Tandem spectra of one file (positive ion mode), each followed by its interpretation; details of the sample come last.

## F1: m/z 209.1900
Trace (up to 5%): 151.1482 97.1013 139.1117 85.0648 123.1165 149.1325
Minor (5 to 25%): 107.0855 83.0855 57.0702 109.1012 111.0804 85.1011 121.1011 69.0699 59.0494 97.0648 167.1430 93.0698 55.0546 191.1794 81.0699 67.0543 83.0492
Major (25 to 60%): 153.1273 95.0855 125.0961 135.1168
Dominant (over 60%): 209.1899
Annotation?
The ion is C14H25O+. Estimated probability 1.00. It comes off at 3.5 min.
Annotated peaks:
m/z 55.0546 C4H7+
m/z 57.0702 C4H9+
m/z 59.0494 C3H7O+
m/z 67.0543 C5H7+
m/z 69.0699 C5H9+
m/z 81.0699 C6H9+
m/z 83.0492 C5H7O+
m/z 83.0855 C6H11+
m/z 85.0648 C5H9O+
m/z 85.1011 C6H13+
m/z 93.0698 C7H9+
m/z 95.0855 C7H11+
m/z 97.0648 C6H9O+
m/z 97.1013 C7H13+
m/z 107.0855 C8H11+
m/z 109.1012 C8H13+
m/z 111.0804 C7H11O+
m/z 121.1011 C9H13+
m/z 123.1165 C9H15+
m/z 125.0961 C8H13O+
m/z 135.1168 C10H15+
m/z 139.1117 C9H15O+
m/z 149.1325 C11H17+
m/z 151.1482 C11H19+
m/z 153.1273 C10H17O+
m/z 167.1430 C11H19O+
m/z 191.1794 C14H23+
m/z 209.1899 C14H25O+ (precursor)
Candidates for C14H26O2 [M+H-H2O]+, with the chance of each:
2,4,7,9-Tetramethyl-5-decyne-4,7-diol, CC(C)CC(C)(O)C#CC(C)(O)CC(C)C (30%)
not listed (70%)

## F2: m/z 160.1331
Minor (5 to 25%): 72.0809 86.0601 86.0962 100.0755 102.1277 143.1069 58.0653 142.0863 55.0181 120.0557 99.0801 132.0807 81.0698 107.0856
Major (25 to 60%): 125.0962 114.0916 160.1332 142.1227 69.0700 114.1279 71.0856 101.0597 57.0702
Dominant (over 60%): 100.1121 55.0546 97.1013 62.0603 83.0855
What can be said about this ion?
The ion is C8H18NO2+. Estimated probability 1.00. It comes off at 3.8 min.
Annotated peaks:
m/z 55.0181 C3H3O+
m/z 55.0546 C4H7+
m/z 57.0702 C4H9+
m/z 58.0653 C3H8N+
m/z 62.0603 C2H8NO+
m/z 69.0700 C5H9+
m/z 71.0856 C5H11+
m/z 72.0809 C4H10N+
m/z 81.0698 C6H9+
m/z 83.0855 C6H11+
m/z 86.0601 C4H8NO+
m/z 86.0962 C5H12N+
m/z 97.1013 C7H13+
m/z 99.0801 C6H11O+
m/z 100.0755 C5H10NO+
m/z 100.1121 C6H14N+
m/z 101.0597 C5H9O2+
m/z 102.1277 C6H16N+
m/z 107.0856 C8H11+
m/z 114.0916 C6H12NO+
m/z 114.1279 C7H16N+
m/z 125.0962 C8H13O+
m/z 142.1227 C8H16NO+
m/z 143.1069 C8H15O2+
m/z 160.1332 C8H18NO2+ (precursor)

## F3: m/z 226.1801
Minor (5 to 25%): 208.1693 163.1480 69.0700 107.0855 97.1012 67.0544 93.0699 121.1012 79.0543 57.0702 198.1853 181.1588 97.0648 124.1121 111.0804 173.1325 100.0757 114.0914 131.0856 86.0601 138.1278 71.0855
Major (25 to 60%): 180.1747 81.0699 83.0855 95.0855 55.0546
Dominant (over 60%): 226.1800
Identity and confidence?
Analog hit: FA 13:1;O2 | [M+H-H2O]+ | delta -0.9840 | +HN -O. 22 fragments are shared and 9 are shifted. That gives C13H24NO2+. Probably O replaced by NH (such as acid to amide); the site is not known. The formula is firmer than the structure. It comes off at 2.8 min.
Annotated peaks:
m/z 55.0546 C4H7+
m/z 57.0702 C4H9+
m/z 67.0544 C5H7+
m/z 69.0700 C5H9+
m/z 71.0855 C5H11+
m/z 79.0543 C6H7+
m/z 81.0699 C6H9+
m/z 83.0855 C6H11+
m/z 93.0699 C7H9+
m/z 95.0855 C7H11+
m/z 97.0648 C6H9O+
m/z 97.1012 C7H13+
m/z 100.0757 C5H10NO+
m/z 107.0855 C8H11+
m/z 111.0804 C7H11O+
m/z 114.0914 C6H12NO+
m/z 121.1012 C9H13+
m/z 124.1121 C8H14N+
m/z 138.1278 C9H16N+
m/z 163.1480 C12H19+
m/z 180.1747 C12H22N+
m/z 181.1588 C12H21O+
m/z 226.1800 C13H24NO2+ (precursor)

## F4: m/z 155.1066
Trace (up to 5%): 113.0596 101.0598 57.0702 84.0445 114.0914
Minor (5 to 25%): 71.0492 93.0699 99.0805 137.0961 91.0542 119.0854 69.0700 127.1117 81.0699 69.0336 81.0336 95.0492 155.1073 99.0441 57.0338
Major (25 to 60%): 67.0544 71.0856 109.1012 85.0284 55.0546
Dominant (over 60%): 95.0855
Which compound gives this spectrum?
The ion is C9H15O2+. Estimated probability 1.00. It comes off at 2.7 min.
Annotated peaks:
m/z 55.0546 C4H7+
m/z 57.0338 C3H5O+
m/z 57.0702 C4H9+
m/z 67.0544 C5H7+
m/z 69.0336 C4H5O+
m/z 69.0700 C5H9+
m/z 71.0492 C4H7O+
m/z 71.0856 C5H11+
m/z 81.0336 C5H5O+
m/z 81.0699 C6H9+
m/z 85.0284 C4H5O2+
m/z 91.0542 C7H7+
m/z 93.0699 C7H9+
m/z 95.0492 C6H7O+
m/z 95.0855 C7H11+
m/z 99.0441 C5H7O2+
m/z 99.0805 C6H11O+
m/z 101.0598 C5H9O2+
m/z 109.1012 C8H13+
m/z 113.0596 C6H9O2+
m/z 119.0854 C9H11+
m/z 127.1117 C8H15O+
m/z 137.0961 C9H13O+
m/z 155.1073 C9H15O2+ (precursor)
Candidates, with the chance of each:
5-pentyl-3H-furan-2-one, CCCCCC1=CCC(=O)O1 as [M+H]+ (10%)
4-oxononanoic acid, CCCCCC(=O)CCC(=O)O as [M+H-H2O]+ (6%)
not listed (84%)

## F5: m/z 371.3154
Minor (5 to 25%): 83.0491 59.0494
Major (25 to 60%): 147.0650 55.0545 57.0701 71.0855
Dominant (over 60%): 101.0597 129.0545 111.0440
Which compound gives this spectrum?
Level 2: Di(2-ethylhexyl) adipate | C22H42O4 | [M+H]+ | CCCCC(CC)COC(=O)CCCCC(=O)OCC(CC)CCCC. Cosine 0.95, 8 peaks. It comes off at 3.6 min.
Annotated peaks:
m/z 55.0545 C4H7+
m/z 57.0701 C4H9+ (*CCCC)
m/z 71.0855 C5H11+
m/z 83.0491 C5H7O+
m/z 101.0597 C5H9O2+
m/z 111.0440 C6H7O2+
m/z 129.0545 C6H9O3+
m/z 147.0650 C6H11O4+

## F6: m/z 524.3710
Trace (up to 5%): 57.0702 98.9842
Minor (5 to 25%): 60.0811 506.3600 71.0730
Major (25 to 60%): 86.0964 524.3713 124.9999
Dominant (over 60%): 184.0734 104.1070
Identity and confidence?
[M+H]+ of LPC 18:0, C26H54NO7P (rule-based lipid annotation). The spectrum gives chain length, not branching or attachment site. It comes off at 3.2 min.
Annotated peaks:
m/z 57.0702 C4H9+
m/z 60.0811 C3H10N+
m/z 86.0964 C5H12N+
m/z 104.1070 C5H14NO+
m/z 124.9999 C2H6O4P+
m/z 184.0734 C5H15NO4P+
m/z 506.3600 C26H53NO6P+
m/z 524.3713 C26H55NO7P+ (precursor)

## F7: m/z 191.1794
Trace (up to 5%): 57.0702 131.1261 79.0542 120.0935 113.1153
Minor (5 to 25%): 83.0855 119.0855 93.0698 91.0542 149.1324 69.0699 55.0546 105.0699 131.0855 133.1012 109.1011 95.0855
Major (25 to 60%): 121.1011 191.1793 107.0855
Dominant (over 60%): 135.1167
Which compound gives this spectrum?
The ion is C14H23+. Estimated probability 1.00. It comes off at 3.5 min.
Annotated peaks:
m/z 55.0546 C4H7+
m/z 57.0702 C4H9+
m/z 69.0699 C5H9+
m/z 79.0542 C6H7+
m/z 83.0855 C6H11+
m/z 91.0542 C7H7+
m/z 93.0698 C7H9+
m/z 95.0855 C7H11+
m/z 105.0699 C8H9+
m/z 107.0855 C8H11+
m/z 109.1011 C8H13+
m/z 119.0855 C9H11+
m/z 121.1011 C9H13+
m/z 133.1012 C10H13+
m/z 135.1167 C10H15+
m/z 149.1324 C11H17+
m/z 191.1793 C14H23+ (precursor)

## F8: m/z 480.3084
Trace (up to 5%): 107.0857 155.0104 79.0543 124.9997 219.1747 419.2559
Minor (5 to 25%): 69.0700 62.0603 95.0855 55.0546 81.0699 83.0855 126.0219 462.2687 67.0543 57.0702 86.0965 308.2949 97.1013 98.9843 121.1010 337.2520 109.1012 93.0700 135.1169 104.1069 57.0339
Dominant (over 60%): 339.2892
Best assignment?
Lipid: LPE 18:1 (C23H46NO7P, [M+H]+). It comes off at 3.1 min.
Annotated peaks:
m/z 55.0546 C4H7+
m/z 57.0339 C3H5O+
m/z 57.0702 C4H9+
m/z 62.0603 C2H8NO+
m/z 67.0543 C5H7+
m/z 69.0700 C5H9+
m/z 79.0543 C6H7+
m/z 81.0699 C6H9+
m/z 83.0855 C6H11+
m/z 93.0700 C7H9+
m/z 95.0855 C7H11+
m/z 97.1013 C7H13+
m/z 98.9843 H4O4P+
m/z 107.0857 C8H11+
m/z 109.1012 C8H13+
m/z 121.1010 C9H13+
m/z 135.1169 C10H15+
m/z 155.0104 C3H8O5P+
m/z 308.2949 C20H38NO+
m/z 339.2892 C21H39O3+

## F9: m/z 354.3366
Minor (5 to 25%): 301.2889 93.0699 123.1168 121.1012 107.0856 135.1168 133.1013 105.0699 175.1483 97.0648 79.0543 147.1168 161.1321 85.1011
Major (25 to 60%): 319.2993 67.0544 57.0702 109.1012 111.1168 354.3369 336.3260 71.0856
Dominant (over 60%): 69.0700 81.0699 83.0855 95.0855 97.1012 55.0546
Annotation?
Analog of FA 22:1 amide; mass difference +15.9949, +O. (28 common, 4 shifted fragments) Ion C22H44NO2+, neutral C22H43NO2. Suggests an extra oxygen (hydroxylated or oxidized form). The formula is firmer than the structure. It comes off at 3.3 min.
Annotated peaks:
m/z 55.0546 C4H7+
m/z 57.0702 C4H9+
m/z 67.0544 C5H7+
m/z 69.0700 C5H9+
m/z 71.0856 C5H11+
m/z 79.0543 C6H7+
m/z 81.0699 C6H9+
m/z 83.0855 C6H11+
m/z 85.1011 C6H13+
m/z 93.0699 C7H9+
m/z 95.0855 C7H11+
m/z 97.0648 C6H9O+
m/z 97.1012 C7H13+
m/z 107.0856 C8H11+
m/z 109.1012 C8H13+
m/z 111.1168 C8H15+
m/z 121.1012 C9H13+
m/z 123.1168 C9H15+
m/z 135.1168 C10H15+
m/z 319.2993 C22H39O+
m/z 354.3369 C22H44NO2+ (precursor)

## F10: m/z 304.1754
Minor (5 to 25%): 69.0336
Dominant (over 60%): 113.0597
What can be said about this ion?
The ion is C14H26NO6+. Estimated probability 0.92. It comes off at 3.2 min.
Annotated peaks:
m/z 69.0336 C4H5O+
m/z 113.0597 C6H9O2+

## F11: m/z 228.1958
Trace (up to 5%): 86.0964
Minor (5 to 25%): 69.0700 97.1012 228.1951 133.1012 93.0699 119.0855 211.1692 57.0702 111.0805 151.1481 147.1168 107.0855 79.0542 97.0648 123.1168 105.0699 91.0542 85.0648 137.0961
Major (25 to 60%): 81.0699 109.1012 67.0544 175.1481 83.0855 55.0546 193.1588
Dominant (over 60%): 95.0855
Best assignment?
The ion is C13H26NO2+. Estimated probability 0.91. It comes off at 2.9 min.
Annotated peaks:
m/z 55.0546 C4H7+
m/z 57.0702 C4H9+
m/z 67.0544 C5H7+
m/z 69.0700 C5H9+
m/z 79.0542 C6H7+
m/z 81.0699 C6H9+
m/z 83.0855 C6H11+
m/z 85.0648 C5H9O+
m/z 86.0964 C5H12N+
m/z 91.0542 C7H7+
m/z 93.0699 C7H9+
m/z 95.0855 C7H11+
m/z 97.0648 C6H9O+
m/z 97.1012 C7H13+
m/z 105.0699 C8H9+
m/z 107.0855 C8H11+
m/z 109.1012 C8H13+
m/z 111.0805 C7H11O+
m/z 119.0855 C9H11+
m/z 123.1168 C9H15+
m/z 133.1012 C10H13+
m/z 147.1168 C11H15+
m/z 151.1481 C11H19+
m/z 175.1481 C13H19+
m/z 193.1588 C13H21O+
m/z 211.1692 C13H23O2+
m/z 228.1951 C13H26NO2+ (precursor)

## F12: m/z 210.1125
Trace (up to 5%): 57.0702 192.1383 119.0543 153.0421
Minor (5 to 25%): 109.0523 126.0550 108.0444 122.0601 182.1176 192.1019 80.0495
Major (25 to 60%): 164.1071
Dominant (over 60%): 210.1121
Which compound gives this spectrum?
C11H16NO3+; most likely C11H15NO3 as [M+H]+. No structure assigned. Estimated probability 0.96. It comes off at 2.7 min.
Annotated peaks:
m/z 57.0702 C4H9+
m/z 80.0495 C5H6N+
m/z 108.0444 C6H6NO+
m/z 109.0523 C6H7NO+•
m/z 122.0601 C7H8NO+
m/z 126.0550 C6H8NO2+
m/z 164.1071 C10H14NO+
m/z 182.1176 C10H16NO2+
m/z 192.1019 C11H14NO2+
m/z 210.1121 C11H16NO3+ (precursor)
Candidates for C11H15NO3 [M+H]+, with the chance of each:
4-oxo-3-pentyl-1H-pyridine-2-carboxylic acid, CCCCCc1c(C(=O)O)[nH]ccc1=O (8%)
4-oxo-2-pentyl-3H-pyridine-3-carboxylic acid, CCCCCC1=NC=CC(=O)C1C(=O)O (4%)
not listed (88%)

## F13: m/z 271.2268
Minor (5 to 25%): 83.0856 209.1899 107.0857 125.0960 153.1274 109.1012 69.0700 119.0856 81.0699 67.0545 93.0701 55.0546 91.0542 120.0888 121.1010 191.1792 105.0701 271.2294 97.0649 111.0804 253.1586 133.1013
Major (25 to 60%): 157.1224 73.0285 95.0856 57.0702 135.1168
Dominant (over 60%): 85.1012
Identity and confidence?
Ion formula probably C16H31O3+. Estimated probability 0.63. It comes off at 3.0 min.
Annotated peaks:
m/z 55.0546 C4H7+
m/z 57.0702 C4H9+
m/z 67.0545 C5H7+
m/z 69.0700 C5H9+
m/z 73.0285 C3H5O2+
m/z 81.0699 C6H9+
m/z 83.0856 C6H11+
m/z 85.1012 C6H13+
m/z 91.0542 C7H7+
m/z 93.0701 C7H9+
m/z 95.0856 C7H11+
m/z 97.0649 C6H9O+
m/z 105.0701 C8H9+
m/z 107.0857 C8H11+
m/z 109.1012 C8H13+
m/z 111.0804 C7H11O+
m/z 119.0856 C9H11+
m/z 121.1010 C9H13+
m/z 125.0960 C8H13O+
m/z 133.1013 C10H13+
m/z 135.1168 C10H15+
m/z 153.1274 C10H17O+
m/z 157.1224 C9H17O2+
m/z 191.1792 C14H23+
m/z 209.1899 C14H25O+
m/z 271.2294 C16H31O3+ (precursor)

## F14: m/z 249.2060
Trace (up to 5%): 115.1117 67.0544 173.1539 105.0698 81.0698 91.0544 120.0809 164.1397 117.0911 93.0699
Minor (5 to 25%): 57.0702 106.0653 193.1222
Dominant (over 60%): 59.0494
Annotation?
C13H29O4+; most likely C13H28O4 as [M+H]+. No structure assigned. Estimated probability 0.97. It comes off at 2.9 min.
Annotated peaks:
m/z 57.0702 C4H9+
m/z 59.0494 C3H7O+
m/z 115.1117 C7H15O+
Candidates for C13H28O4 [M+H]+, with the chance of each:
2-[2-(2-butoxypropoxy)propoxy]propan-1-ol, CCCCOC(C)COC(C)COC(C)CO (6%)
3-[3-(3-butoxypropoxy)propoxy]propan-1-ol, CCCCOCCCOCCCOCCCO (6%)
not listed (88%)

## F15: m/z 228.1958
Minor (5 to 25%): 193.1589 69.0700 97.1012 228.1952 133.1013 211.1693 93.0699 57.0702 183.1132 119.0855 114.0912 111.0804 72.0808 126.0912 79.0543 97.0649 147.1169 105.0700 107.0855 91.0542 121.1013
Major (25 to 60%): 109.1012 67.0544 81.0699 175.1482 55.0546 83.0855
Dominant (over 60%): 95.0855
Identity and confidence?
The ion is C13H26NO2+. Estimated probability 0.98. It comes off at 3.4 min.
Annotated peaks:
m/z 55.0546 C4H7+
m/z 57.0702 C4H9+
m/z 67.0544 C5H7+
m/z 69.0700 C5H9+
m/z 72.0808 C4H10N+
m/z 79.0543 C6H7+
m/z 81.0699 C6H9+
m/z 83.0855 C6H11+
m/z 91.0542 C7H7+
m/z 93.0699 C7H9+
m/z 95.0855 C7H11+
m/z 97.0649 C6H9O+
m/z 97.1012 C7H13+
m/z 105.0700 C8H9+
m/z 107.0855 C8H11+
m/z 109.1012 C8H13+
m/z 111.0804 C7H11O+
m/z 114.0912 C6H12NO+
m/z 119.0855 C9H11+
m/z 121.1013 C9H13+
m/z 126.0912 C7H12NO+
m/z 133.1013 C10H13+
m/z 147.1169 C11H15+
m/z 175.1482 C13H19+
m/z 193.1589 C13H21O+
m/z 211.1693 C13H23O2+
m/z 228.1952 C13H26NO2+ (precursor)

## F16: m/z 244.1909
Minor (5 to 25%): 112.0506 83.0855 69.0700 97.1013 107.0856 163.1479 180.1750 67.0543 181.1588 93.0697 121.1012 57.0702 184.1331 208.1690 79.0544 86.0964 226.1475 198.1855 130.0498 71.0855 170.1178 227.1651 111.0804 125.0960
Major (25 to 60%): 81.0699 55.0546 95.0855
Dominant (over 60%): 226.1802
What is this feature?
C13H26NO3+; most likely C13H25NO3 as [M+H]+. No structure assigned. Estimated probability 0.90. It comes off at 3.4 min.
Annotated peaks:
m/z 55.0546 C4H7+
m/z 57.0702 C4H9+
m/z 67.0543 C5H7+
m/z 69.0700 C5H9+
m/z 71.0855 C5H11+
m/z 79.0544 C6H7+
m/z 81.0699 C6H9+
m/z 83.0855 C6H11+
m/z 86.0964 C5H12N+
m/z 93.0697 C7H9+
m/z 95.0855 C7H11+
m/z 97.1013 C7H13+
m/z 107.0856 C8H11+
m/z 111.0804 C7H11O+
m/z 121.1012 C9H13+
m/z 125.0960 C8H13O+
m/z 130.0498 C5H8NO3+
m/z 163.1479 C12H19+
m/z 170.1178 C9H16NO2+
m/z 180.1750 C12H22N+
m/z 181.1588 C12H21O+
m/z 184.1331 C10H18NO2+
m/z 198.1855 C12H24NO+
m/z 208.1690 C13H22NO+
m/z 226.1802 C13H24NO2+
m/z 227.1651 C13H23O3+
Candidates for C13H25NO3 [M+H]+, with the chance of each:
13-amino-13-oxotridecanoic acid, NC(=O)CCCCCCCCCCCC(=O)O (in silico) (10%)
not listed (90%)

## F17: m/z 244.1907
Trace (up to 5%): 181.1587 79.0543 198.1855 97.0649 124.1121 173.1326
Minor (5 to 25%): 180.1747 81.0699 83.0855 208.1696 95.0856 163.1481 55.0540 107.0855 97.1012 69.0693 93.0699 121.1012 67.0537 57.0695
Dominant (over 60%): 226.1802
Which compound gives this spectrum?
C13H26NO3+; most likely C13H25NO3 as [M+H]+. No structure assigned. Estimated probability 0.99. It comes off at 2.8 min.
Annotated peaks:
m/z 55.0540 C4H7+
m/z 57.0695 C4H9+
m/z 67.0537 C5H7+
m/z 69.0693 C5H9+
m/z 79.0543 C6H7+
m/z 81.0699 C6H9+
m/z 83.0855 C6H11+
m/z 93.0699 C7H9+
m/z 95.0856 C7H11+
m/z 97.0649 C6H9O+
m/z 97.1012 C7H13+
m/z 107.0855 C8H11+
m/z 121.1012 C9H13+
m/z 163.1481 C12H19+
m/z 180.1747 C12H22N+
m/z 181.1587 C12H21O+
m/z 198.1855 C12H24NO+
m/z 208.1696 C13H22NO+
m/z 226.1802 C13H24NO2+
Candidates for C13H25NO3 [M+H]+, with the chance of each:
13-amino-13-oxotridecanoic acid, NC(=O)CCCCCCCCCCCC(=O)O (in silico) (21%)
not listed (79%)

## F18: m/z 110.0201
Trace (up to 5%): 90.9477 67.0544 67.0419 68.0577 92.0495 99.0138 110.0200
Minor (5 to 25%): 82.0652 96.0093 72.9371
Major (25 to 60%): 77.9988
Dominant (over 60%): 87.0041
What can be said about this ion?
No confident match or formula. It comes off at 2.8 min.

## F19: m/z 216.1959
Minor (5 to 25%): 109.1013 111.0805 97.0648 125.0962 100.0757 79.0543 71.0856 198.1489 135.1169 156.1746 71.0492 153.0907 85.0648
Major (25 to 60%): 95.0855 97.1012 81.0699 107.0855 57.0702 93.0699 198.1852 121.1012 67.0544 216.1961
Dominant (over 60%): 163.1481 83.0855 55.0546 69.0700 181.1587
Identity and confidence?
The ion is C12H26NO2+. Class: Fatty Acyls. Estimated probability 1.00. It comes off at 2.8 min.
Annotated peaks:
m/z 55.0546 C4H7+
m/z 57.0702 C4H9+
m/z 67.0544 C5H7+
m/z 69.0700 C5H9+
m/z 71.0492 C4H7O+
m/z 71.0856 C5H11+
m/z 79.0543 C6H7+
m/z 81.0699 C6H9+
m/z 83.0855 C6H11+
m/z 85.0648 C5H9O+
m/z 93.0699 C7H9+
m/z 95.0855 C7H11+
m/z 97.0648 C6H9O+
m/z 97.1012 C7H13+
m/z 100.0757 C5H10NO+
m/z 107.0855 C8H11+
m/z 109.1013 C8H13+
m/z 111.0805 C7H11O+
m/z 121.1012 C9H13+
m/z 135.1169 C10H15+
m/z 156.1746 C10H22N+
m/z 163.1481 C12H19+
m/z 181.1587 C12H21O+
m/z 198.1852 C12H24NO+
m/z 216.1961 C12H26NO2+ (precursor)

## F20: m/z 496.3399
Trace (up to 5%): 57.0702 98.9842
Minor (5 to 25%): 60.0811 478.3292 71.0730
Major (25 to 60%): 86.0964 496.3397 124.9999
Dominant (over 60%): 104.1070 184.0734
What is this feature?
Lipid: LPC 16:0 (C24H50NO7P, [M+H]+). It comes off at 3.1 min.
Annotated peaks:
m/z 57.0702 C4H9+
m/z 60.0811 C3H10N+
m/z 86.0964 C5H12N+
m/z 104.1070 C5H14NO+
m/z 124.9999 C2H6O4P+
m/z 184.0734 C5H15NO4P+
m/z 478.3292 C24H49NO6P+
m/z 496.3397 C24H51NO7P+ (precursor)

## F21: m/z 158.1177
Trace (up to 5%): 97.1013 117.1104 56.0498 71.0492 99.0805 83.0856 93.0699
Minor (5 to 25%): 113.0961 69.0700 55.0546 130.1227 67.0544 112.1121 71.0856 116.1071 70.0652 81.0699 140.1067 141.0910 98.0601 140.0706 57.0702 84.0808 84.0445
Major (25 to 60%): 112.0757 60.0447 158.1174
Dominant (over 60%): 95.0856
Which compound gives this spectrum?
C8H16NO2+; most likely C8H15NO2 as [M+H]+. No structure assigned. Estimated probability 0.84. It comes off at 2.8 min.
Annotated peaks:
m/z 55.0546 C4H7+
m/z 57.0702 C4H9+
m/z 60.0447 C2H6NO+
m/z 67.0544 C5H7+
m/z 69.0700 C5H9+
m/z 70.0652 C4H8N+
m/z 71.0856 C5H11+
m/z 81.0699 C6H9+
m/z 84.0445 C4H6NO+
m/z 84.0808 C5H10N+
m/z 95.0856 C7H11+
m/z 97.1013 C7H13+
m/z 98.0601 C5H8NO+
m/z 112.0757 C6H10NO+
m/z 112.1121 C7H14N+
m/z 113.0961 C7H13O+
m/z 116.1071 C6H14NO+
m/z 130.1227 C7H16NO+
m/z 140.1067 C8H14NO+
m/z 141.0910 C8H13O2+
m/z 158.1174 C8H16NO2+ (precursor)

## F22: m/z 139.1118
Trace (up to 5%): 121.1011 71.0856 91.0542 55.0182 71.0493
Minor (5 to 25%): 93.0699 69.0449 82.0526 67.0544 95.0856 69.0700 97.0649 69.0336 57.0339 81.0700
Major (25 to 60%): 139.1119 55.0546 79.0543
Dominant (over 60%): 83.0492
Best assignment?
The ion is C9H15O+. Estimated probability 1.00. It comes off at 2.7 min.
Annotated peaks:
m/z 55.0182 C3H3O+
m/z 55.0546 C4H7+
m/z 57.0339 C3H5O+
m/z 67.0544 C5H7+
m/z 69.0336 C4H5O+
m/z 69.0700 C5H9+
m/z 71.0856 C5H11+
m/z 79.0543 C6H7+
m/z 81.0700 C6H9+
m/z 83.0492 C5H7O+
m/z 91.0542 C7H7+
m/z 93.0699 C7H9+
m/z 95.0856 C7H11+
m/z 97.0649 C6H9O+
m/z 121.1011 C9H13+
m/z 139.1119 C9H15O+ (precursor)

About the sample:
Acquired on: Q Exactive
Study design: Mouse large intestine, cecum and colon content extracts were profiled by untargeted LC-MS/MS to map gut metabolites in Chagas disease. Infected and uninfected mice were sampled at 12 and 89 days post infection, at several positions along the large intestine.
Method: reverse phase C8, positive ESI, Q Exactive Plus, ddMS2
Run type: blank
Study: Mice GIMap Large-Intestine Positive
